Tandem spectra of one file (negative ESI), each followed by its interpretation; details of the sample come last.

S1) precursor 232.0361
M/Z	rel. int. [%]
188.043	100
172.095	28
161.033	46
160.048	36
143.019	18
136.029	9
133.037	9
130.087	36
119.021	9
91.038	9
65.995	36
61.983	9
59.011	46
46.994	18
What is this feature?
C10H6N3O4-; most likely C10H7N3O4 as [M-H]-. No structure assigned. Estimated probability 0.92.
Peaks: 188.043 C9H6N3O2- (CO2 lost); 161.033 C8H5N2O2- (C2HNO2 lost)

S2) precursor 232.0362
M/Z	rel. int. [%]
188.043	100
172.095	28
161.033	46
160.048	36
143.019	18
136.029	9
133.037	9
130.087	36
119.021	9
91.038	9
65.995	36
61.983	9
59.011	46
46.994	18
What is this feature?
C10H6N3O4-; most likely C10H7N3O4 as [M-H]-. No structure assigned. Estimated probability 0.92.
Peaks: 188.043 C9H6N3O2- (CO2 lost); 161.033 C8H5N2O2- (C2HNO2 lost)

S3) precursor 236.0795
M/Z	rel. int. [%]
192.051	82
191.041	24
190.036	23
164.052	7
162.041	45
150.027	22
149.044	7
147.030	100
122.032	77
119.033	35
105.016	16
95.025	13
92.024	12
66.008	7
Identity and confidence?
The ion is C9H10N5O3-. Estimated probability 0.91.
Peaks: 192.051 C7H6N5O2- (C2H4O lost); 162.041 C6H4N5O- (C3H6O2 lost); 149.044 C6H5N4O- (C3H5NO2 lost); 95.025 C4H3N2O- (C5H7N3O2 lost); 92.024 C4H2N3- (C5H8N2O3 lost)

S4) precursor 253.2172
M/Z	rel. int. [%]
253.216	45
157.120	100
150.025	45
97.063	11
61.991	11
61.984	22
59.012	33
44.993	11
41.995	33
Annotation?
The ion is C16H29O2-. Estimated probability 0.99.
Peaks: 253.216 precursor; 157.120 C9H17O2- (C7H12 lost); 97.063 C6H9O- (C10H20O lost); 59.012 C2H3O2- (C14H26 lost)

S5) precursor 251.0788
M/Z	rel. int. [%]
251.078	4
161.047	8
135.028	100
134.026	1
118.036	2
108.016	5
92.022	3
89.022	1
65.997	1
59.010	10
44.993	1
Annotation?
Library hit: Deoxyinosine; C10H12N4O4; [M-H]-; O=c1[nH]cnc2c1ncn2C1CC(O)C(CO)O1. Regioisomers cannot be ruled out by MS2. Belongs to Nucleosides, nucleotides, and analogues / Purine nucleosides. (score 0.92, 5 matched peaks).

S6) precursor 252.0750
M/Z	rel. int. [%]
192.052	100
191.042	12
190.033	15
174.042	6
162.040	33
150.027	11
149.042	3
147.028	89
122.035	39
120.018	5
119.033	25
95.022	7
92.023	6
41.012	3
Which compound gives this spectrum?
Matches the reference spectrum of Neopterin. Formula C9H11N5O4, ion [M-H]-, structure Nc1nc(=O)c2nc(C(O)C(O)CO)cnc2[nH]1. Regioisomers cannot be ruled out by MS2. (Organoheterocyclic compounds / Pteridines and derivatives).
Peaks: 190.033 C7H4N5O2- (C2H6O2 lost); 162.040 C6H4N5O- (C3H6O3 lost); 122.035 C5H4N3O- (C4H6N2O3 lost); 119.033 C4H7O4- (C5H3N5 lost); 92.023 C4H2N3- (C5H8N2O4 lost)

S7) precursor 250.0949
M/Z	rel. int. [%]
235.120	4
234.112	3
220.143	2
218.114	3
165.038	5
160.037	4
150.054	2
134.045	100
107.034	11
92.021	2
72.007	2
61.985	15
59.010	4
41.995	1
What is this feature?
C10H12N5O3-; most likely C10H13N5O3 as [M-H]-. No structure assigned. Estimated probability 0.97.
Peaks: 134.045 C5H4N5- (C5H8O3 lost); 107.034 C4H3N4- (C6H9NO3 lost)
Structure candidates for C10H13N5O3 [M-H]-, most likely first: Deoxyadenosine, Nc1ncnc2c1ncn2C1CC(O)C(CO)O1, p=0.17; 5'-deoxyadenosine, CC1OC(n2cnc3c(N)ncnc32)C(O)C1O, p=0.05; cordycepin, Nc1ncnc2c1ncn2C1OC(CO)CC1O, p=0.04; something else, p=0.74

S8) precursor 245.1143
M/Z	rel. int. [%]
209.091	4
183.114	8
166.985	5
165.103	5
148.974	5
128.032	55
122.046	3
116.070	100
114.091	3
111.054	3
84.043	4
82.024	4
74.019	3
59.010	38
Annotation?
C10H17N2O5-; most likely C10H18N2O5 as [M-H]-. No structure assigned. Likely class: Carboxylic acids and derivatives. Estimated probability 0.98.
Peaks: 209.091 C10H13N2O3- (2 H2O lost); 128.032 C5H6NO3- (C5H11NO2 lost); 116.070 C5H10NO2- (C5H7NO3 lost)
Structure candidates for C10H18N2O5 [M-H]-, most likely first: gamma-glutamylvaline, CC(C)C(NC(=O)CCC(N)C(=O)O)C(=O)O, p=0.30; 2-amino-5-[[(1S)-1-carboxybutyl]amino]-5-oxopentanoic acid, CCCC(NC(=O)CCC(N)C(=O)O)C(=O)O, p=0.17; 4-amino-5-[[(1S)-1-carboxybutyl]amino]-5-oxopentanoic acid, CCCC(NC(=O)C(N)CCC(=O)O)C(=O)O, p=0.07; something else, p=0.46
